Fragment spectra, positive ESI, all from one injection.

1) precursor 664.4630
538.7421:3
303.2328:3
278.2194:5
277.2161:19 = C18H29O2+
233.1902:22 = C16H25O+
177.1123:11 = C8H17O4+
165.0911:8 = C10H13O2+
163.1115:3
149.0963:5 = C10H13O+
147.0807:15 = C10H11O+
133.0862:46 = C6H13O3+
131.0706:6 = C6H11O3+
121.0650:15 = C8H9O+
91.8882:3
90.0630:5
89.0597:100 = C4H9O2+
87.0442:16 = C4H7O2+
57.0703:45 = C4H9+
-> Ion C34H66NO11+, likely [M+NH4]+ of C34H62O11; structure open. Estimated probability 0.97. Eluted at 326 s.
Chance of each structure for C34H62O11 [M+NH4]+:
  48% Oxtoxynol-10, CC(C)(C)CC(C)(C)c1ccc(OCCOCCOCCOCCOCCOCCOCCOCCOCCOCCO)cc1
  10% CCCCCCCCc1ccc(OCCOCCOCCOCCOCCOCCOCCOCCOCCOCCO)cc1
  42% not listed

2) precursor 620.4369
278.2197:4
277.2160:25 = C18H29O2+
234.1934:3
233.1900:27 = C16H25O+
209.1177:4 = C12H17O3+
177.1122:9 = C8H17O4+
165.0910:11 = C10H13O2+
149.0963:5 = C10H13O+
147.0806:16 = C10H11O+
135.0807:4 = C9H11O+
133.0862:56 = C6H13O3+
131.0705:5 = C6H11O3+
121.0650:18 = C8H9O+
93.0700:4 = C7H9+
90.0630:4
89.0597:100 = C4H9O2+
87.0441:15 = C4H7O2+
57.0703:57 = C4H9+
-> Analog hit: Nonoxynol-9 | CCCCCCCCCc1ccc(OCCOCCOCCOCCOCCOCCOCCOCCOCCO)cc1 | [M+NH4]+ | delta -14.0157 | -CH2. That gives C32H58O10 ([M+NH4]+). Most simply one CH2 fewer (demethylated form or lower homolog), position undetermined. The scaffold is a hypothesis. Eluted at 327 s.

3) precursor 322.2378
314.8790:10
308.6753:11
306.1218:11
245.2329:13
151.1438:12
151.0965:40
149.1328:15 = C11H17+
147.1018:19 = C7H15O3+
123.1170:15 = C9H15+
95.1247:11
91.8899:15
89.0597:100
85.1013:80 = C6H13+
83.0857:29 = C6H11+
81.0700:13 = C6H9+
75.9396:10
71.0858:75 = C5H11+
57.0703:80 = C4H9+
-> Composition C19H32NO3+; not identified further. Estimated probability 0.96. Eluted at 329 s.

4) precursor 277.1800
261.2426:20
221.1171:40 = C13H17O3+ loss of C4H8
219.0570:9
203.1071:26 = C13H15O2+ loss of C4H10O
179.1071:17 = C11H15O2+ loss of C6H10O
175.1121:16 = C12H15O+
165.0546:30 = C9H9O3+
162.0996:13
161.0961:51 = C11H13O+
103.0753:21 = C5H11O2+
90.9767:25
85.1012:61 = C6H13+
83.0856:20 = C6H11+
80.9480:48
71.0858:70 = C5H11+
69.0702:9 = C5H9+
59.0496:15 = C3H7O+
57.0703:100 = C4H9+
-> Composition C17H25O3+; not identified further. Estimated probability 1.00. Eluted at 330 s.

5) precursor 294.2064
277.1797:3
222.1206:17
221.1172:100 = C13H17O3+ loss of C4H11N
219.1378:1
204.1103:6
203.1071:44
180.1104:1
179.1069:8 = C11H15O2+
175.1120:10 = C12H15O+
166.0581:2
165.0547:20 = C9H9O3+
162.0994:4
161.0961:38 = C11H13O+
158.9641:7
90.9766:19
58.0737:1
57.0703:26 = C4H9+
55.0183:2
-> Composition C17H28NO3+; not identified further. Estimated probability 1.00. Eluted at 330 s.

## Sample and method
Acquired on: Q Exactive
Run details: run type: blank
Project: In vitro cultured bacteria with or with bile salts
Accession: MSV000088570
